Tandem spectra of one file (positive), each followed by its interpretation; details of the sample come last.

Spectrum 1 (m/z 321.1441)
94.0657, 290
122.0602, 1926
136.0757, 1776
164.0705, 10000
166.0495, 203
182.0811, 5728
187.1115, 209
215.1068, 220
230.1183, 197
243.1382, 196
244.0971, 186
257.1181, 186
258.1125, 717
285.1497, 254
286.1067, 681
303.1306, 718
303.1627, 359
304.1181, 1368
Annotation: Ion formula C16H21N2O5+; adduct and structure open. Confidence 0.97. RT = 264 s.
Peak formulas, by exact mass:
  122.0602 C7H8NO+
  136.0757 C8H10NO+
  164.0705 C9H10NO2+
  182.0811 C9H12NO3+
  258.1125 C15H16NO3+ (loss of CH5NO2)
  304.1181 C16H18NO5+ (loss of NH3)

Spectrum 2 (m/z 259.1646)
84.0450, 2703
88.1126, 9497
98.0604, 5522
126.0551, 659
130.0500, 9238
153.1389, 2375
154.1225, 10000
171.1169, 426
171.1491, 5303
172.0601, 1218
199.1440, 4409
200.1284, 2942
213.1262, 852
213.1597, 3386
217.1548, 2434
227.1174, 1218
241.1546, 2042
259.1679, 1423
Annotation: Likely formula C12H22N2O4 ([M+H]+, ion C12H23N2O4+). Likely class: Carboxylic acids and derivatives. Confidence 0.98. RT = 266 s.
Peak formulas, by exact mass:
  84.0450 C4H6NO+
  88.1126 C5H14N+
  98.0604 C5H8NO+
  126.0551 C6H8NO2+
  130.0500 C5H8NO3+
  153.1389 C9H17N2+
  154.1225 C9H16NO+
  171.1491 C9H19N2O+ (loss of C3H4O3)
  172.0601 C7H10NO4+ (loss of C5H13N)
  199.1440 C10H19N2O2+ (loss of C2H4O2)
  200.1284 C10H18NO3+ (loss of C2H5NO)
  213.1597 C11H21N2O2+ (loss of CH2O2)
  217.1548 C10H21N2O3+ (loss of C2H2O)
  241.1546 C12H21N2O3+ (loss of H2O)
  259.1679 precursor
Ranked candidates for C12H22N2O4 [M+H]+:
  CCCCCNC(=O)CCC(NC(C)=O)C(=O)O (in silico), p=0.09
  CC(=O)NC(CCC(=O)NCCC(C)C)C(=O)O (in silico), p=0.04
  other, p=0.87

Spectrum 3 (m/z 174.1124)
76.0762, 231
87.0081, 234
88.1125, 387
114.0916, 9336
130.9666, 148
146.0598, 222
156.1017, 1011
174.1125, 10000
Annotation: Likely formula C8H15NO3 ([M+H]+, ion C8H16NO3+). Confidence 0.97. RT = 268 s.
Peak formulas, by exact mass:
  88.1125 C5H14N+ (loss of C3H2O3)
  114.0916 C6H12NO+ (loss of C2H4O2)
  156.1017 C8H14NO2+ (loss of H2O)
  174.1125 precursor
Ranked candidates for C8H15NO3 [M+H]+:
  3-(3-methylbutylamino)-3-oxopropanoic acid, CC(C)CCNC(=O)CC(=O)O, p=0.12
  3-oxo-3-(pentylamino)propanoic acid, CCCCCNC(=O)CC(=O)O, p=0.05
  other, p=0.83

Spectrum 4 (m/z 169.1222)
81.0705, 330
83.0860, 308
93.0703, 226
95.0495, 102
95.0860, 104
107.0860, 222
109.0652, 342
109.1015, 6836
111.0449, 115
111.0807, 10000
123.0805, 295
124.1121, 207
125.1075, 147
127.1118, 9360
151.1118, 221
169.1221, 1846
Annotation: Ion formula C10H17O2+; adduct and structure open. Confidence 1.00. RT = 268 s.
Peak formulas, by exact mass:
  109.1015 C8H13+ (loss of C2H4O2)
  111.0807 C7H11O+ (loss of C3H6O)
  127.1118 C8H15O+ (loss of C2H2O)
  169.1221 precursor

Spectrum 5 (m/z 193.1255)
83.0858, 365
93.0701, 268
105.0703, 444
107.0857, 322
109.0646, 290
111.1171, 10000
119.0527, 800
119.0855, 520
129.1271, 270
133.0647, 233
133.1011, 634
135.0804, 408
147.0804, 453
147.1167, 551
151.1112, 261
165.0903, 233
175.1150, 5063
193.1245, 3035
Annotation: Likely formula C9H20O2S ([M+H]+, ion C9H21O2S+). Confidence 0.95. RT = 269 s.
Peak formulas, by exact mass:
  111.1171 C8H15+ (loss of CH6O2S)
  119.0527 C5H11OS+ (loss of C4H10O)
  175.1150 C9H19OS+ (loss of H2O)
  193.1245 precursor
Ranked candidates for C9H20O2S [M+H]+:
  CCCCCC(O)CC[S+](C)[O-] (in silico), p=0.12
  other, p=0.88

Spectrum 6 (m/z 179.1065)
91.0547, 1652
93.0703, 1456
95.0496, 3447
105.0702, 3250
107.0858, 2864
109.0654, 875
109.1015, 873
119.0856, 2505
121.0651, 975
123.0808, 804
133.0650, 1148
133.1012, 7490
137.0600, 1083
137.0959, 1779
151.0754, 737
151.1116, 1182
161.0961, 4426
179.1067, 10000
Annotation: Ion formula C11H15O2+; adduct and structure open. Confidence 1.00. RT = 270 s.
Peak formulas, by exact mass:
  91.0547 C7H7+ (loss of C4H8O2)
  93.0703 C7H9+ (loss of C4H6O2)
  95.0496 C6H7O+ (loss of C5H8O)
  105.0702 C8H9+ (loss of C3H6O2)
  107.0858 C8H11+ (loss of C3H4O2)
  109.0654 C7H9O+ (loss of C4H6O)
  109.1015 C8H13+ (loss of C3H2O2)
  119.0856 C9H11+ (loss of C2H4O2)
  121.0651 C8H9O+ (loss of C3H6O)
  123.0808 C8H11O+ (loss of C3H4O)
  133.0650 C9H9O+ (loss of C2H6O)
  137.0600 C8H9O2+ (loss of C3H6)
  137.0959 C9H13O+ (loss of C2H2O)
  151.0754 C9H11O2+ (loss of C2H4)
  151.1116 C10H15O+ (loss of CO)
  161.0961 C11H13O+ (loss of H2O)
  179.1067 precursor

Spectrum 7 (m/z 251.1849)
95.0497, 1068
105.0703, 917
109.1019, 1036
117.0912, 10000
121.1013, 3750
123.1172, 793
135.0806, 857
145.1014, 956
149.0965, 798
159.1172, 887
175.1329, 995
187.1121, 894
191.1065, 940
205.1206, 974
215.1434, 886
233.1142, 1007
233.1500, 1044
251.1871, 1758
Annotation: Likely formula C12H26O5 ([M+H]+, ion C12H27O5+). Likely class: Organooxygen compounds. Confidence 0.95. RT = 271 s.
Peak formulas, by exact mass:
  95.0497 C6H7O+
  105.0703 C8H9+
  109.1019 C8H13+
  117.0912 C6H13O2+
  123.1172 C9H15+
  135.0806 C9H11O+
  149.0965 C10H13O+
  175.1329 C9H19O3+ (loss of C3H8O2)
  251.1871 precursor
Ranked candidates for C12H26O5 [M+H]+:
  Tetrapropylene glycol, CC(O)COC(C)COC(C)COC(C)CO, p=0.16
  3-[3-[3-(3-hydroxypropoxy)propoxy]propoxy]propan-1-ol, OCCCOCCCOCCCOCCCO, p=0.07
  CC(O)COC(C)COCC(C)OCC(C)O, p=0.06
  CC(O)COCC(C)OC(C)COCC(C)O, p=0.04
  other, p=0.67

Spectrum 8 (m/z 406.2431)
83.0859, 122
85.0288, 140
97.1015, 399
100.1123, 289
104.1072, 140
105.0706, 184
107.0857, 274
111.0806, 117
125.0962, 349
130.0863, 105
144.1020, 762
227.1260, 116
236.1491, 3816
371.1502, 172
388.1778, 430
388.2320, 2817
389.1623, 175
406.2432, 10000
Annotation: Likely formula C19H35NO8 ([M+H]+, ion C19H36NO8+). Likely class: Fatty Acyls. Confidence 0.95. RT = 273 s.
Peak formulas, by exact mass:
  97.1015 C7H13+
  100.1123 C6H14N+
  105.0706 C8H9+
  107.0857 C8H11+
  125.0962 C8H13O+
  144.1020 C7H14NO2+
  236.1491 C10H22NO5+
  406.2432 precursor

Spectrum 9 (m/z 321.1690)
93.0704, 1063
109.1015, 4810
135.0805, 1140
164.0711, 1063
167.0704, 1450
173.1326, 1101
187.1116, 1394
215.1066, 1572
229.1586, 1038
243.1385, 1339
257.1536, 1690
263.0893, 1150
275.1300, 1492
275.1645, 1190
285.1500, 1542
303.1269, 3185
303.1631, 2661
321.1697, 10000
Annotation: Ion formula C18H25O5+; adduct and structure open. Confidence 0.94. RT = 277 s.
Peak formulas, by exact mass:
  93.0704 C7H9+
  109.1015 C8H13+
  135.0805 C9H11O+
  167.0704 C9H11O3+
  173.1326 C13H17+
  187.1116 C13H15O+
  215.1066 C14H15O2+
  229.1586 C16H21O+ (loss of C2H4O4)
  243.1385 C16H19O2+ (loss of C2H6O3)
  257.1536 C17H21O2+ (loss of CH2O2 + H2O)
  275.1645 C17H23O3+ (loss of CH2O2)
  285.1500 C18H21O3+ (loss of 2 H2O)
  321.1697 precursor

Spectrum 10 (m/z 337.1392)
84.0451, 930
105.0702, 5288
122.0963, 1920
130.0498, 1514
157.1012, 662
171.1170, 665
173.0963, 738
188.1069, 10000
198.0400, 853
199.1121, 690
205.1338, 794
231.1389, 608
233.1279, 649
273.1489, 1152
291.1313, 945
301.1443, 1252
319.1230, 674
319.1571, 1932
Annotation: Likely formula C16H20N2O6 ([M+H]+, ion C16H21N2O6+). Likely class: Carboxylic acids and derivatives. Confidence 0.95. RT = 277 s.
Peak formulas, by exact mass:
  84.0451 C4H6NO+
  105.0702 C8H9+
  122.0963 C8H12N+
  130.0498 C5H8NO3+
  157.1012 C12H13+
  171.1170 C13H15+
  173.0963 C12H13O+
  188.1069 C12H14NO+
  198.0400 C8H8NO5+
  199.1121 C14H15O+
  205.1338 C12H17N2O+
  231.1389 C15H19O2+
  233.1279 C13H17N2O2+
Ranked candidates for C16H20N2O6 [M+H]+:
  O=C(O)CC(=O)NC(CCC(=O)NCCc1ccccc1)C(=O)O (in silico), p=0.12
  other, p=0.88

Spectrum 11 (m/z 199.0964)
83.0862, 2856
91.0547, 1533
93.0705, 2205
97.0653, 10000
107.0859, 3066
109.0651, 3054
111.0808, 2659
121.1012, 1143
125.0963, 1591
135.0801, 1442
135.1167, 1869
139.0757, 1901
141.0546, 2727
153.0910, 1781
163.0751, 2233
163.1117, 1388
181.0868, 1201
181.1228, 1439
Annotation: Likely formula C10H14O4 ([M+H]+, ion C10H15O4+). Confidence 0.95. RT = 281 s.
Peak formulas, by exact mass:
  83.0862 C6H11+
  91.0547 C7H7+
  93.0705 C7H9+
  97.0653 C6H9O+
  107.0859 C8H11+ (loss of C2H4O4)
  109.0651 C7H9O+ (loss of C3H6O3)
  111.0808 C7H11O+ (loss of C3H4O3)
  125.0963 C8H13O+ (loss of C2H2O3)
  135.0801 C9H11O+ (loss of CH2O2 + H2O)
  139.0757 C8H11O2+ (loss of C2H4O2)
  141.0546 C7H9O3+ (loss of C3H6O)
  153.0910 C9H13O2+ (loss of CH2O2)
  163.0751 C10H11O2+ (loss of 2 H2O)
  181.0868 C10H13O3+ (loss of H2O)

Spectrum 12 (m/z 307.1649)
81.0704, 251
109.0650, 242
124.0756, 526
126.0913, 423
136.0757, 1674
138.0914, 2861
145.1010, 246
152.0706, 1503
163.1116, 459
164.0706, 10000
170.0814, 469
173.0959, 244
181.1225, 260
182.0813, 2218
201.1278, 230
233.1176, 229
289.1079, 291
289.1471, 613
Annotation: Ion formula C16H23N2O4+; adduct and structure open. Confidence 0.99. RT = 282 s.
Peak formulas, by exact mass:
  124.0756 C7H10NO+
  126.0913 C7H12NO+
  136.0757 C8H10NO+
  138.0914 C8H12NO+
  152.0706 C8H10NO2+
  163.1116 C11H15O+
  164.0706 C9H10NO2+
  170.0814 C8H12NO3+
  182.0813 C9H12NO3+

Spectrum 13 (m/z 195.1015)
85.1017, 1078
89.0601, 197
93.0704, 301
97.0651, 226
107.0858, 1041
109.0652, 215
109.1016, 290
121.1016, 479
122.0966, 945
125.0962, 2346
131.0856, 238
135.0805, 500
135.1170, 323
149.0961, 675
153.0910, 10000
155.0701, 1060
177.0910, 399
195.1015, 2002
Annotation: Ion formula C11H15O3+; adduct and structure open. Confidence 1.00. RT = 286 s.
Peak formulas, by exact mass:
  107.0858 C8H11+ (loss of C3H4O3)
  125.0962 C8H13O+ (loss of C3H2O2)
  135.0805 C9H11O+ (loss of C2H4O2)
  149.0961 C10H13O+ (loss of CH2O2)
  153.0910 C9H13O2+ (loss of C2H2O)
  155.0701 C8H11O3+ (loss of C3H4)
  195.1015 precursor

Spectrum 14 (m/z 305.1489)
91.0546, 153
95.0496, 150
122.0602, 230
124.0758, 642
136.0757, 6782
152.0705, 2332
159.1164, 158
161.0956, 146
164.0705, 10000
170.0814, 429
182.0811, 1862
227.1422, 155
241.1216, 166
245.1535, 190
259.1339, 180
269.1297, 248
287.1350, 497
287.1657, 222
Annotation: Ion formula C16H21N2O4+; adduct and structure open. Likely class: Pyridines and derivatives. Confidence 1.00. RT = 290 s.
Peak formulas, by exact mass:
  124.0758 C7H10NO+
  136.0757 C8H10NO+
  152.0705 C8H10NO2+
  164.0705 C9H10NO2+
  170.0814 C8H12NO3+
  182.0811 C9H12NO3+

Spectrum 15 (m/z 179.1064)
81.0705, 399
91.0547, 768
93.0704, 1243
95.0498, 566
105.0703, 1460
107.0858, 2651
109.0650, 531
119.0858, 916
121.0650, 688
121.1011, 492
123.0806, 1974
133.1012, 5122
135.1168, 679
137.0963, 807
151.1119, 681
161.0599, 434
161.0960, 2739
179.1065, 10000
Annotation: Ion formula C11H15O2+; adduct and structure open. Confidence 1.00. RT = 291 s.
Peak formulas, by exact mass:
  81.0705 C6H9+ (loss of C5H6O2)
  91.0547 C7H7+ (loss of C4H8O2)
  93.0704 C7H9+ (loss of C4H6O2)
  95.0498 C6H7O+ (loss of C5H8O)
  105.0703 C8H9+ (loss of C3H6O2)
  107.0858 C8H11+ (loss of C3H4O2)
  109.0650 C7H9O+ (loss of C4H6O)
  119.0858 C9H11+ (loss of C2H4O2)
  121.0650 C8H9O+ (loss of C3H6O)
  123.0806 C8H11O+ (loss of C3H4O)
  135.1168 C10H15+ (loss of CO2)
  137.0963 C9H13O+ (loss of C2H2O)
  151.1119 C10H15O+ (loss of CO)
  161.0960 C11H13O+ (loss of H2O)
  179.1065 precursor

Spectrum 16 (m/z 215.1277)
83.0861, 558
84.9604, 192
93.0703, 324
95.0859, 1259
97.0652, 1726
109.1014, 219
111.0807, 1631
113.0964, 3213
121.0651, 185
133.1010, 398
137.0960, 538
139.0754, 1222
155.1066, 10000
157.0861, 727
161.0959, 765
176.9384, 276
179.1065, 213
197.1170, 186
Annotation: Ion formula C11H19O4+; adduct and structure open. Likely class: Keto acids and derivatives. Confidence 1.00. RT = 291 s.
Peak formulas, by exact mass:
  83.0861 C6H11+
  95.0859 C7H11+
  97.0652 C6H9O+
  111.0807 C7H11O+
  113.0964 C7H13O+
  137.0960 C9H13O+ (loss of C2H6O3)
  139.0754 C8H11O2+ (loss of C3H8O2)
  155.1066 C9H15O2+ (loss of C2H4O2)
  157.0861 C8H13O3+ (loss of C3H6O)
  161.0959 C11H13O+ (loss of 3 H2O)

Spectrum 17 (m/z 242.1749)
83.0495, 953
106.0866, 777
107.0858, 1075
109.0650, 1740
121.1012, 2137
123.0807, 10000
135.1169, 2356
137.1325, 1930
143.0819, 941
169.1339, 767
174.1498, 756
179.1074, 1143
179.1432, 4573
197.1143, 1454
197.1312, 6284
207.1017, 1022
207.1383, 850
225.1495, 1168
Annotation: Likely formula C13H20O3 ([M+NH4]+, ion C13H24NO3+). Confidence 0.91. RT = 291 s.
Peak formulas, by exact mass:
  83.0495 C5H7O+
  107.0858 C8H11+
  109.0650 C7H9O+
  123.0807 C8H11O+
  135.1169 C10H15+
  137.1325 C10H17+
  174.1498 C9H20NO2+ (loss of C4H4O)
  179.1074 C11H15O2+ (loss of C2H9NO)
  179.1432 C12H19O+ (loss of CH5NO2)
  207.1383 C13H19O2+ (loss of H2O + NH3)
  225.1495 C13H21O3+ (loss of NH3)

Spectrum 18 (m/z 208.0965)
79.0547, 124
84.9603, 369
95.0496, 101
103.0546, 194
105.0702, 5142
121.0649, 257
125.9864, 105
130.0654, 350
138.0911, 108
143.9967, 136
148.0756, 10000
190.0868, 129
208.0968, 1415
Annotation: Likely formula C11H13NO3 ([M+H]+, ion C11H14NO3+). Confidence 0.91. RT = 293 s.
Peak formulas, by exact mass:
  105.0702 C8H9+
  148.0756 C9H10NO+ (loss of C2H4O2)
  208.0968 precursor
Ranked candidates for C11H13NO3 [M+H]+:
  methyl 2-oxo-2-(2-phenylethylamino)acetate, COC(=O)C(=O)NCCc1ccccc1, p=0.22
  3-oxo-3-(2-phenylethylamino)propanoic acid, O=C(O)CC(=O)NCCc1ccccc1 (in silico), p=0.14
  other, p=0.64

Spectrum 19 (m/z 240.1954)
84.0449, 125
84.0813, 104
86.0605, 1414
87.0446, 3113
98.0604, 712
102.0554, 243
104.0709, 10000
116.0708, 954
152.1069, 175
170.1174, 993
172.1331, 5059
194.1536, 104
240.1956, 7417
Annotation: Ion formula C14H26NO2+; adduct and structure open. Confidence 1.00. RT = 294 s.
Peak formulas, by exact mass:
  86.0605 C4H8NO+
  87.0446 C4H7O2+
  98.0604 C5H8NO+
  104.0709 C4H10NO2+
  116.0708 C5H10NO2+
  170.1174 C9H16NO2+ (loss of C5H10)
  172.1331 C9H18NO2+ (loss of C5H8)
  240.1956 precursor

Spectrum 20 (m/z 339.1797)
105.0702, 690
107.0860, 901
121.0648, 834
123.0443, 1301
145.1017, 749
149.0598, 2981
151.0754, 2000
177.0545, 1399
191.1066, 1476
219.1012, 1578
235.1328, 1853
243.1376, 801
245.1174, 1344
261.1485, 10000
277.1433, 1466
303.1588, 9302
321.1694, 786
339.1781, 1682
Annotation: Likely formula C18H26O6 ([M+H]+, ion C18H27O6+). Confidence 0.91. RT = 295 s.
Peak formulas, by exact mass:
  105.0702 C8H9+
  107.0860 C8H11+
  121.0648 C8H9O+
  123.0443 C7H7O2+
  149.0598 C9H9O2+
  151.0754 C9H11O2+
  177.0545 C10H9O3+
  191.1066 C12H15O2+
  219.1012 C13H15O3+
  235.1328 C14H19O3+
  243.1376 C16H19O2+ (loss of C2H8O4)
  245.1174 C15H17O3+ (loss of C3H10O3)
  261.1485 C16H21O3+ (loss of C2H6O3)
  277.1433 C16H21O4+ (loss of C2H6O2)
  303.1588 C18H23O4+ (loss of 2 H2O)
  321.1694 C18H25O5+ (loss of H2O)
  339.1781 precursor

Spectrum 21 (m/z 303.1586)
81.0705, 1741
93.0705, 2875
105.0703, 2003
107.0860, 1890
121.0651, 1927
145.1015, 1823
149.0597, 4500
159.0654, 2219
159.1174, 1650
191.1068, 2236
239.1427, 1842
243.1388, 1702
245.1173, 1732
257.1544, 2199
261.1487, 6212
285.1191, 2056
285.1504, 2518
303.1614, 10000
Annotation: Ion formula C18H23O4+; adduct and structure open. Confidence 1.00. Co-elutes with scan 20, which gives this ion as a fragment: possibly formed in the source. RT = 295 s.
Peak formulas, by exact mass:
  81.0705 C6H9+
  93.0705 C7H9+
  105.0703 C8H9+
  107.0860 C8H11+
  121.0651 C8H9O+
  149.0597 C9H9O2+
  159.0654 C7H11O4+
  159.1174 C12H15+
  191.1068 C12H15O2+
  239.1427 C17H19O+ (loss of CH2O2 + H2O)
  243.1388 C16H19O2+ (loss of C2H4O2)
  245.1173 C15H17O3+ (loss of C3H6O)
  257.1544 C17H21O2+ (loss of CH2O2)
  261.1487 C16H21O3+ (loss of C2H2O)
  303.1614 precursor

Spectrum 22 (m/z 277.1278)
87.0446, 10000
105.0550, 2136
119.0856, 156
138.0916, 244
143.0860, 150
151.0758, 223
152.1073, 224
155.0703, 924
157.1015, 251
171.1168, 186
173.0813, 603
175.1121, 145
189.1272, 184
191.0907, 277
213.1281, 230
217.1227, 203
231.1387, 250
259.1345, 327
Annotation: Likely formula C12H20O7 ([M+H]+, ion C12H21O7+). Confidence 0.93. RT = 296 s.
Peak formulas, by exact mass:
  87.0446 C4H7O2+
  105.0550 C4H9O3+
  155.0703 C8H11O3+
  173.0813 C8H13O4+
Ranked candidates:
  3R-[3R-(3R-Hydroxybutyryloxy)-butyryloxy)buteric acid, CC(O)CC(=O)OC(C)CC(=O)OC(C)CC(=O)O as [M+H]+, p=0.43
  CC(O)CC(=O)OCC(O)C(O)COC(=O)CC(C)O as [M+H-H2O]+, p=0.04
  other, p=0.53

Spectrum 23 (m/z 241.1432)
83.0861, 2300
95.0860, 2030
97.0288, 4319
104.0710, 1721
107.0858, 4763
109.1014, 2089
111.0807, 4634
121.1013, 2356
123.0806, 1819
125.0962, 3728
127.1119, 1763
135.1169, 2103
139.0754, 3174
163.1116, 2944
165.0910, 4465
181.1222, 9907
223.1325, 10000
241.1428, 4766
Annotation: Likely formula C13H20O4 ([M+H]+, ion C13H21O4+). Confidence 0.94. RT = 297 s.
Peak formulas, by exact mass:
  83.0861 C6H11+
  95.0860 C7H11+
  97.0288 C5H5O2+
  107.0858 C8H11+
  109.1014 C8H13+
  111.0807 C7H11O+
  123.0806 C8H11O+
  125.0962 C8H13O+
  127.1119 C8H15O+
  135.1169 C10H15+
  139.0754 C8H11O2+
  163.1116 C11H15O+ (loss of C2H6O3)
  165.0910 C10H13O2+ (loss of C3H8O2)
  181.1222 C11H17O2+ (loss of C2H4O2)
  223.1325 C13H19O3+ (loss of H2O)
  241.1428 precursor

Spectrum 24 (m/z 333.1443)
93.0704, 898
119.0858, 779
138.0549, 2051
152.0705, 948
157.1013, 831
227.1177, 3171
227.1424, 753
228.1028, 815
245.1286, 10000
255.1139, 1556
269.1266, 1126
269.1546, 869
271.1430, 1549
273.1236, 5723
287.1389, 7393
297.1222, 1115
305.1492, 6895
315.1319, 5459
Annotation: Likely formula C17H20N2O5 ([M+H]+, ion C17H21N2O5+). Confidence 0.80. RT = 298 s.
Peak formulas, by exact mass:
  93.0704 C7H9+
  119.0858 C9H11+
  138.0549 C7H8NO2+
  152.0705 C8H10NO2+
  157.1013 C12H13+
  227.1177 C14H15N2O+
  228.1028 C14H14NO2+
  245.1286 C14H17N2O2+ (loss of C3H4O3)
  255.1139 C15H15N2O2+ (loss of C2H6O3)
  269.1266 C13H19NO5+•
  273.1236 C15H17N2O3+ (loss of C2H4O2)
  287.1389 C16H19N2O3+ (loss of CH2O2)
  305.1492 C16H21N2O4+ (loss of CO)

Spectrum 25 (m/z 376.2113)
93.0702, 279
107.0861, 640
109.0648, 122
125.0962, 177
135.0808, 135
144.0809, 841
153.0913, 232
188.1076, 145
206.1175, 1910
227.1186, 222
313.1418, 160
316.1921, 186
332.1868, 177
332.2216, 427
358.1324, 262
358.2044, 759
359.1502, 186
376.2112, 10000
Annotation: Ion formula C21H30NO5+; adduct and structure open. Confidence 1.00. RT = 299 s.
Peak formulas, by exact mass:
  93.0702 C7H9+
  107.0861 C8H11+
  109.0648 C7H9O+
  125.0962 C8H13O+
  135.0808 C9H11O+
  144.0809 C10H10N+
  153.0913 C9H13O2+
  188.1076 C12H14NO+
  206.1175 C12H16NO2+
  316.1921 C19H26NO3+ (loss of C2H4O2)
  332.1868 C19H26NO4+ (loss of C2H4O)
  332.2216 C20H30NO3+ (loss of CO2)
  376.2112 precursor

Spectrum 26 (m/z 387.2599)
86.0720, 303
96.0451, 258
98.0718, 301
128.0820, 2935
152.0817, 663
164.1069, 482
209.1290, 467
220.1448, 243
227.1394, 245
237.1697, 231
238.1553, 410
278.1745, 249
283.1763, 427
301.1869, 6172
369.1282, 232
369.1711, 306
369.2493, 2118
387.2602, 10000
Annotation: Likely formula C18H34N4O5 ([M+H]+, ion C18H35N4O5+). Confidence 0.93. RT = 303 s.
Peak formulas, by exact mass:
  86.0720 C3H8N3+
  96.0451 C5H6NO+
  98.0718 C4H8N3+
  128.0820 C5H10N3O+
  152.0817 C7H10N3O+
  164.1069 C10H14NO+
  209.1290 C11H17N2O2+
  238.1553 C12H20N3O2+
  283.1763 C13H23N4O3+
  301.1869 C13H25N4O4+ (loss of C5H10O)
  369.2493 C18H33N4O4+ (loss of H2O)
  387.2602 precursor

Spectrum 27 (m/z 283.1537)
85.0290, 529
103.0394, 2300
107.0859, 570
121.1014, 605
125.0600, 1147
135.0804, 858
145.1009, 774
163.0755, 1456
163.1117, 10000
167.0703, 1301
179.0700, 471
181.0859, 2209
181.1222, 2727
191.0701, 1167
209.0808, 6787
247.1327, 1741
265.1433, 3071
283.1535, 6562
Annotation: Likely formula C15H22O5 ([M+H]+, ion C15H23O5+). Confidence 0.94. RT = 304 s.
Peak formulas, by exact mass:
  85.0290 C4H5O2+
  103.0394 C4H7O3+
  107.0859 C8H11+
  125.0600 C7H9O2+
  135.0804 C9H11O+
  163.0755 C10H11O2+
  163.1117 C11H15O+
  167.0703 C9H11O3+
  179.0700 C10H11O3+
  181.0859 C10H13O3+
  181.1222 C11H17O2+
  209.0808 C11H13O4+ (loss of C4H10O)
  247.1327 C15H19O3+ (loss of 2 H2O)
  265.1433 C15H21O4+ (loss of H2O)
  283.1535 precursor
Ranked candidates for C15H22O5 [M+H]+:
  artemisinin, CC1CCC2C(C)C(=O)OC3OC4(C)CCC1C32OO4, p=0.25
  CC1CCC2C(C)C(=O)OC23C2OOC(C)(CCC13)O2, p=0.09
  CC1CCC23OOC(C)(O2)C2OC3(C1)C(C)C(=O)C2C, p=0.06
  Pleurospiroketal E, CC1=C2CCC(C)(O)C(O)C2OC12OC(C)(C)CC2=O, p=0.06
  other, p=0.54

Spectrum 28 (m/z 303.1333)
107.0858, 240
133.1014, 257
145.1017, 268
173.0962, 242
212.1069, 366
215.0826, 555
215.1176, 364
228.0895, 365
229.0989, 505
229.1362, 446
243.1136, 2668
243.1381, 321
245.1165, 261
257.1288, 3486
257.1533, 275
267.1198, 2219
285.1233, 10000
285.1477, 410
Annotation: Ion formula C16H19N2O4+; adduct and structure open. Confidence 1.00. RT = 305 s.
Peak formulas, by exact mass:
  215.0826 C12H11N2O2+ (loss of C4H8O2)
  243.1136 C14H15N2O2+ (loss of C2H4O2)
  257.1288 C15H17N2O2+ (loss of CH2O2)
  285.1233 C16H17N2O3+ (loss of H2O)

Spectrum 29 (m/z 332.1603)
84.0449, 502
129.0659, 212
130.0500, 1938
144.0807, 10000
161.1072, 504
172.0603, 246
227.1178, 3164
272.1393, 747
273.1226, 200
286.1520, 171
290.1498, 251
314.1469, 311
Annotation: Likely formula C17H21N3O4 ([M+H]+, ion C17H22N3O4+). Likely class: Carboxylic acids and derivatives. Confidence 1.00. RT = 307 s.
Peak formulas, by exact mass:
  84.0449 C4H6NO+
  130.0500 C5H8NO3+
  144.0807 C10H10N+
  161.1072 C10H13N2+
  227.1178 C14H15N2O+
  272.1393 C15H18N3O2+ (loss of C2H4O2)
Ranked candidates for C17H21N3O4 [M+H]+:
  CC(=O)NC(CCC(=O)NCCc1c[nH]c2ccccc12)C(=O)O (in silico), p=0.20
  other, p=0.80

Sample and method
Source given for the study: environmental samples
Mass spectrometer: Q Exactive
Study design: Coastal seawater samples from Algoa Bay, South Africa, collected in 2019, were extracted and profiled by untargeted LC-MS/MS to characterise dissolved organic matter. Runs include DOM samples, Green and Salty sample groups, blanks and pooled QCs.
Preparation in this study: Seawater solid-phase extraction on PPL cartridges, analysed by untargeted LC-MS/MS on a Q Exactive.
Extract: PPL solid-phase extraction
Material: coastal sea water DOM
Dataset: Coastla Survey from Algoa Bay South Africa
